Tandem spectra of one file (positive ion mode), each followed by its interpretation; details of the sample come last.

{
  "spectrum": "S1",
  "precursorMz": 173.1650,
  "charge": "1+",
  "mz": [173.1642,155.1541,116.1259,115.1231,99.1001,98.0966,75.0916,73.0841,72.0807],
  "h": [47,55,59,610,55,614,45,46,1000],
  "ion": ["C9H21N2O+ precursor","C9H19N2+ (H2O lost)","","C6H15N2+ (C3H6O lost)","","C6H12N+ (C3H9NO lost)","C3H11N2+ (C6H10O lost)","","C4H10N+ (C5H11NO lost)"]
}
C9H21N2O+; most likely C9H20N2O as [M+H]+. No structure assigned. Estimated probability 0.97. Elutes at 1.2 min.
Chance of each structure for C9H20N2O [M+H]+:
- CC(=O)CC(C)NCCCCN (0.20)
- none of these (0.80)

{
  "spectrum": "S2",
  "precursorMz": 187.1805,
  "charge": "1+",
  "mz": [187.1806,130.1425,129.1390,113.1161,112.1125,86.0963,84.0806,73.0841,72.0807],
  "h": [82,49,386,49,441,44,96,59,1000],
  "ion": ["C10H23N2O+ precursor","","C7H17N2+ (C3H6O lost)","","C7H14N+ (C3H9NO lost)","C5H12N+ (C5H11NO lost)","C5H10N+ (C5H13NO lost)","","C4H10N+ (C6H13NO lost)"]
}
C10H23N2O+; most likely C10H22N2O as [M+H]+. No structure assigned. Estimated probability 0.96. Elutes at 1.2 min.

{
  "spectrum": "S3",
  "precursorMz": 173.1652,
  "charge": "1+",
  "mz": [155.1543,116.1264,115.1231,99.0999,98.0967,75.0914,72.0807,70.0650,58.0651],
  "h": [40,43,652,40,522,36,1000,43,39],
  "ion": ["C9H19N2+ (H2O lost)","","C6H15N2+ (C3H6O lost)","","C6H12N+ (C3H9NO lost)","","C4H10N+ (C5H11NO lost)","C4H8N+ (C5H13NO lost)",""]
}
C9H21N2O+; most likely C9H20N2O as [M+H]+. No structure assigned. Estimated probability 0.97. Elutes at 1.2 min.
Chance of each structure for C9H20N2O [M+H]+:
- CC(=O)CC(C)NCCCCN (0.20)
- none of these (0.80)

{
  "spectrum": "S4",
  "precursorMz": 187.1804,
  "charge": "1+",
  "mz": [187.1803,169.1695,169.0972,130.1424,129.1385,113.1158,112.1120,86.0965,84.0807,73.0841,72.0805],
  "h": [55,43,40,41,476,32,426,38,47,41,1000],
  "ion": ["C10H23N2O+ precursor","C10H21N2+ (H2O lost)","","","C7H17N2+ (C3H6O lost)","","C7H14N+ (C3H9NO lost)","","C5H10N+ (C5H13NO lost)","","C4H10N+ (C6H13NO lost)"]
}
C10H23N2O+; most likely C10H22N2O as [M+H]+. No structure assigned. Estimated probability 0.96. Elutes at 1.2 min.

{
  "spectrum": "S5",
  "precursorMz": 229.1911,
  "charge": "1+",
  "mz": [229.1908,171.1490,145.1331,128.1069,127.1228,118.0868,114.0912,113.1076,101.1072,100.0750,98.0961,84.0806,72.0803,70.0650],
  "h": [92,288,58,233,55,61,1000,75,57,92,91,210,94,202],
  "ion": ["C12H25N2O2+ precursor","C9H19N2O+ (C3H6O lost)","C7H17N2O+ (C5H8O lost)","C7H14NO+ (C5H11NO lost)","C7H15N2+ (C5H10O2 lost)","C5H12NO2+ (C7H13N lost)","C6H12NO+ (C6H13NO lost)","C6H13N2+ (C6H12O2 lost)","C5H13N2+ (C7H12O2 lost)","C5H10NO+ (C7H15NO lost)","C6H12N+ (C6H13NO2 lost)","C5H10N+ (C7H15NO2 lost)","C4H10N+ (C8H15NO2 lost)","C4H8N+ (C8H17NO2 lost)"]
}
C12H25N2O2+; most likely C12H24N2O2 as [M+H]+. No structure assigned. Estimated probability 0.97. Elutes at 1.2 min.

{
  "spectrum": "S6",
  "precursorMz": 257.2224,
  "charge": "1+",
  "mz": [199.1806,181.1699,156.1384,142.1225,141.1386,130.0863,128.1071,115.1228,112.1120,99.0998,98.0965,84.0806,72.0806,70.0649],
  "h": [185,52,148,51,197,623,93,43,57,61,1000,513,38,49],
  "ion": ["C11H23N2O+ (C3H6O lost)","C11H21N2+ (C3H8O2 lost)","C9H18NO+ (C5H11NO lost)","C8H16NO+ (C6H13NO lost)","C8H17N2+ (C6H12O2 lost)","C6H12NO2+ (C8H17N lost)","C7H14NO+ (C7H15NO lost)","C6H15N2+ (C8H14O2 lost)","C7H14N+ (C7H15NO2 lost)","","C6H12N+ (C8H17NO2 lost)","C5H10N+ (C9H19NO2 lost)","","C4H8N+ (C10H21NO2 lost)"]
}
C14H29N2O2+; most likely C14H28N2O2 as [M+H]+. No structure assigned. Estimated probability 0.92. Elutes at 1.4 min.
Chance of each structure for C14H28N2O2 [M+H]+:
- CC(=O)CC(C)NCCCCNC(C)CC(C)=O (in silico) (0.21)
- none of these (0.79)

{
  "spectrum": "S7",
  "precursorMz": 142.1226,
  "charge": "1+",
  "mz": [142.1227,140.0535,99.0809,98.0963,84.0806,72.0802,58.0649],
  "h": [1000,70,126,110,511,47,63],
  "ion": ["C8H16NO+ precursor","","C6H11O+ (C2H5N lost)","C6H12N+ (C2H4O lost)","C5H10N+ (C3H6O lost)","C4H10N+ (C4H6O lost)","C3H8N+ (C5H8O lost)"]
}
Composition C8H16NO+; not identified further. Estimated probability 0.99. Elutes at 1.4 min.

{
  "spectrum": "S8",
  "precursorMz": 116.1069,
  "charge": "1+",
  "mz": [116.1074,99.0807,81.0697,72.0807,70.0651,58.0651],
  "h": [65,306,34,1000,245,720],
  "ion": ["C6H14NO+ precursor","C6H11O+ (NH3 lost)","","C4H10N+ (C2H4O lost)","C4H8N+ (C2H6O lost)","C3H8N+ (C3H6O lost)"]
}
Composition C6H14NO+; not identified further. Estimated probability 0.99. Elutes at 1.4 min.

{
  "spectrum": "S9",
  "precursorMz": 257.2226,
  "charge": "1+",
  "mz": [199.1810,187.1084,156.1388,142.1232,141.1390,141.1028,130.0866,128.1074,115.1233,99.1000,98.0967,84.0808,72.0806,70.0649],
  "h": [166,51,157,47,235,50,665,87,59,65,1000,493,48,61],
  "ion": ["C11H23N2O+ (C3H6O lost)","","C9H18NO+ (C5H11NO lost)","C8H16NO+ (C6H13NO lost)","C8H17N2+ (C6H12O2 lost)","C7H13N2O+ (C7H16O lost)","C6H12NO2+ (C8H17N lost)","C7H14NO+ (C7H15NO lost)","C6H15N2+ (C8H14O2 lost)","","C6H12N+ (C8H17NO2 lost)","C5H10N+ (C9H19NO2 lost)","C4H10N+ (C10H19NO2 lost)","C4H8N+ (C10H21NO2 lost)"]
}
C14H29N2O2+; most likely C14H28N2O2 as [M+H]+. No structure assigned. Estimated probability 0.92. Elutes at 1.4 min.
Chance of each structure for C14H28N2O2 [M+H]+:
- CC(=O)CC(C)NCCCCNC(C)CC(C)=O (in silico) (0.21)
- none of these (0.79)

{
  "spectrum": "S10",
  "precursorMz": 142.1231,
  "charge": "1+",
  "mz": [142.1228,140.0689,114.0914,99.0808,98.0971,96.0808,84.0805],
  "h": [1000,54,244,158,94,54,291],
  "ion": ["C8H16NO+ precursor","","C6H12NO+ (C2H4 lost)","C6H11O+ (C2H5N lost)","C6H12N+ (C2H4O lost)","C6H10N+ (C2H6O lost)","C5H10N+ (C3H6O lost)"]
}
C8H16NO+; most likely C8H15NO as [M+H]+. No structure assigned. Estimated probability 0.96. Elutes at 1.5 min.
Chance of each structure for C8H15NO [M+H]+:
- CC1OCN2CCCCC12 (0.09)
- Pelletierine, CC(=O)CC1CCCCN1 (0.05)
- Hygrine, CC(=O)CC1CCCN1C (0.05)
- none of these (0.81)

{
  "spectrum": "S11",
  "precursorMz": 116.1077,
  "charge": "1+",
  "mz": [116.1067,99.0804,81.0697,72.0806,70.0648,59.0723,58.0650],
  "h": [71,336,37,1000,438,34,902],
  "ion": ["C6H14NO+ precursor","C6H11O+ (NH3 lost)","","C4H10N+ (C2H4O lost)","C4H8N+ (C2H6O lost)","","C3H8N+ (C3H6O lost)"]
}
Composition C6H14NO+; not identified further. Estimated probability 0.99. Elutes at 1.5 min.

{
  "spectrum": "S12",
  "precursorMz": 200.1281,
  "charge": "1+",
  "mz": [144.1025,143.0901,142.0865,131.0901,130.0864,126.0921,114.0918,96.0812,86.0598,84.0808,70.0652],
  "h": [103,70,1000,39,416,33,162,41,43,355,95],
  "ion": ["C7H14NO2+ (C3H4O lost)","","C7H12NO2+ (C3H6O lost)","","C6H12NO2+ (C4H6O lost)","","C6H12NO+ (C4H6O2 lost)","C6H10N+ (C4H8O3 lost)","C4H8NO+ (C6H10O2 lost)","C5H10N+ (C5H8O3 lost)","C4H8N+ (C6H10O3 lost)"]
}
C10H18NO3+; most likely C10H17NO3 as [M+H]+. No structure assigned. Estimated probability 0.93. Elutes at 1.5 min.
Chance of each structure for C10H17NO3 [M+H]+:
- CC(=O)CC(C)N1CCCC1C(=O)O (0.18)
- none of these (0.82)

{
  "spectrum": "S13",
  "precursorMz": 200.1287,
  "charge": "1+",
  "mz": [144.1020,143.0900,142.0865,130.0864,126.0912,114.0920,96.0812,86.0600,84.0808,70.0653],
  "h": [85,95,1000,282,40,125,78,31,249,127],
  "ion": ["C7H14NO2+ (C3H4O lost)","","C7H12NO2+ (C3H6O lost)","C6H12NO2+ (C4H6O lost)","C7H12NO+ (C3H6O2 lost)","C6H12NO+ (C4H6O2 lost)","C6H10N+ (C4H8O3 lost)","","C5H10N+ (C5H8O3 lost)","C4H8N+ (C6H10O3 lost)"]
}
C10H18NO3+; most likely C10H17NO3 as [M+H]+. No structure assigned. Estimated probability 0.93. Elutes at 1.5 min.
Chance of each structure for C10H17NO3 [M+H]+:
- CC(=O)CC(C)N1CCCC1C(=O)O (0.18)
- none of these (0.82)

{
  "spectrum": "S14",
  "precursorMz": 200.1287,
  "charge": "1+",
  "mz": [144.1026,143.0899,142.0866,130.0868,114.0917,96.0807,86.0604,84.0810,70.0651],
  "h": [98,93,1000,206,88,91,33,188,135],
  "ion": ["C7H14NO2+ (C3H4O lost)","","C7H12NO2+ (C3H6O lost)","C6H12NO2+ (C4H6O lost)","C6H12NO+ (C4H6O2 lost)","C6H10N+ (C4H8O3 lost)","","C5H10N+ (C5H8O3 lost)","C4H8N+ (C6H10O3 lost)"]
}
C10H18NO3+; most likely C10H17NO3 as [M+H]+. No structure assigned. Estimated probability 0.93. Elutes at 1.5 min.
Chance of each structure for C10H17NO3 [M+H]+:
- CC(=O)CC(C)N1CCCC1C(=O)O (0.18)
- none of these (0.82)

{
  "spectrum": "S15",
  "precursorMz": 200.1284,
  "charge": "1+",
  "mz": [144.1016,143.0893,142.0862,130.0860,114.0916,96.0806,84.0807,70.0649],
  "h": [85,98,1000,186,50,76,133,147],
  "ion": ["C7H14NO2+ (C3H4O lost)","","C7H12NO2+ (C3H6O lost)","C6H12NO2+ (C4H6O lost)","C6H12NO+ (C4H6O2 lost)","C6H10N+ (C4H8O3 lost)","C5H10N+ (C5H8O3 lost)","C4H8N+ (C6H10O3 lost)"]
}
C10H18NO3+; most likely C10H17NO3 as [M+H]+. No structure assigned. Estimated probability 0.93. Elutes at 1.6 min.
Chance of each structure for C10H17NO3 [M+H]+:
- CC(=O)CC(C)N1CCCC1C(=O)O (0.18)
- none of these (0.82)

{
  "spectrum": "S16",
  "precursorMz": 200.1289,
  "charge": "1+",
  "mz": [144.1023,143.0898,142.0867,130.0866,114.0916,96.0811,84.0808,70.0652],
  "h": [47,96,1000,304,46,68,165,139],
  "ion": ["C7H14NO2+ (C3H4O lost)","","C7H12NO2+ (C3H6O lost)","C6H12NO2+ (C4H6O lost)","C6H12NO+ (C4H6O2 lost)","C6H10N+ (C4H8O3 lost)","C5H10N+ (C5H8O3 lost)","C4H8N+ (C6H10O3 lost)"]
}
C10H18NO3+; most likely C10H17NO3 as [M+H]+. No structure assigned. Estimated probability 0.93. Elutes at 1.6 min.
Chance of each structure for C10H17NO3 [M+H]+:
- CC(=O)CC(C)N1CCCC1C(=O)O (0.18)
- none of these (0.82)

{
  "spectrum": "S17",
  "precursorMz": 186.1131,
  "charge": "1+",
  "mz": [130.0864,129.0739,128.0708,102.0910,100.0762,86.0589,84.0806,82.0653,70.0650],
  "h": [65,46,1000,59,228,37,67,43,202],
  "ion": ["C6H12NO2+ (C3H4O lost)","","C6H10NO2+ (C3H6O lost)","C5H12NO+ (C4H4O2 lost)","C5H10NO+ (C4H6O2 lost)","","C5H10N+ (C4H6O3 lost)","C5H8N+ (C4H8O3 lost)","C4H8N+ (C5H8O3 lost)"]
}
C9H16NO3+; most likely C9H15NO3 as [M+H]+. No structure assigned. Estimated probability 0.98. Elutes at 1.7 min.
Chance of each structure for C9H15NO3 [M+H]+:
- CC(=O)CCN1CCCC1C(=O)O (in silico) (0.18)
- none of these (0.82)

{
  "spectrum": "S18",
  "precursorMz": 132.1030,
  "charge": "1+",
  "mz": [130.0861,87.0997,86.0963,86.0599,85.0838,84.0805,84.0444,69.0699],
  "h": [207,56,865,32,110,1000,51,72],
  "ion": ["","","C5H12N+ (CH2O2 lost)","","","C5H10N+ (CH4O2 lost)","C4H6NO+ (C2H8O lost)","C5H9+ (CH5NO2 lost)"]
}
C6H14NO2+; most likely C6H13NO2 as [M+H]+. No structure assigned. Estimated probability 1.00. Elutes at 1.7 min.
Chance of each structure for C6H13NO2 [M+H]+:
- Leucine, CC(C)CC(N)C(=O)O (0.12)
- Norleucine, CCCCC(N)C(=O)O (0.04)
- Isoleucine, CCC(C)C(N)C(=O)O (0.04)
- none of these (0.80)

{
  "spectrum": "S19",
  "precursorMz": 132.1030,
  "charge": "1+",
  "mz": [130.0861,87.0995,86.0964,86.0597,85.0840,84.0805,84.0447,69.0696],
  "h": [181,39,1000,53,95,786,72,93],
  "ion": ["","","C5H12N+ (CH2O2 lost)","C4H8NO+ (C2H6O lost)","","C5H10N+ (CH4O2 lost)","C4H6NO+ (C2H8O lost)","C5H9+ (CH5NO2 lost)"]
}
C6H14NO2+; most likely C6H13NO2 as [M+H]+. No structure assigned. Class: Carboxylic acids and derivatives. Estimated probability 0.99. Elutes at 1.7 min.
Chance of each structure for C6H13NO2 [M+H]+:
- Leucine, CC(C)CC(N)C(=O)O (0.06)
- Isoleucine, CCC(C)C(N)C(=O)O (0.05)
- none of these (0.89)

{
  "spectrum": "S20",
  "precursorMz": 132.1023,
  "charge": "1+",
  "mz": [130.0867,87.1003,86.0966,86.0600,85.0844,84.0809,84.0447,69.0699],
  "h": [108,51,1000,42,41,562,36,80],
  "ion": ["","","C5H12N+ (CH2O2 lost)","C4H8NO+ (C2H6O lost)","","C5H10N+ (CH4O2 lost)","","C5H9+ (CH5NO2 lost)"]
}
C6H14NO2+; most likely C6H13NO2 as [M+H]+. No structure assigned. Estimated probability 1.00. Elutes at 1.8 min.
Chance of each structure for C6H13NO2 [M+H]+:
- Leucine, CC(C)CC(N)C(=O)O (0.06)
- Isoleucine, CCC(C)C(N)C(=O)O (0.05)
- none of these (0.89)

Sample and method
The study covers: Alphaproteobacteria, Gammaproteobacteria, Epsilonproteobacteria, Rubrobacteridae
MS platform: maXis
Preparation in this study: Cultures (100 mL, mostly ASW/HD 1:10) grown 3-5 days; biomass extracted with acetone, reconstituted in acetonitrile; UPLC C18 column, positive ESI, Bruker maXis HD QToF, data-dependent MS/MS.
Extract: acetone extract of biomass
Method: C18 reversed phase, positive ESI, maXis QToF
Material: bacterial cells
Study: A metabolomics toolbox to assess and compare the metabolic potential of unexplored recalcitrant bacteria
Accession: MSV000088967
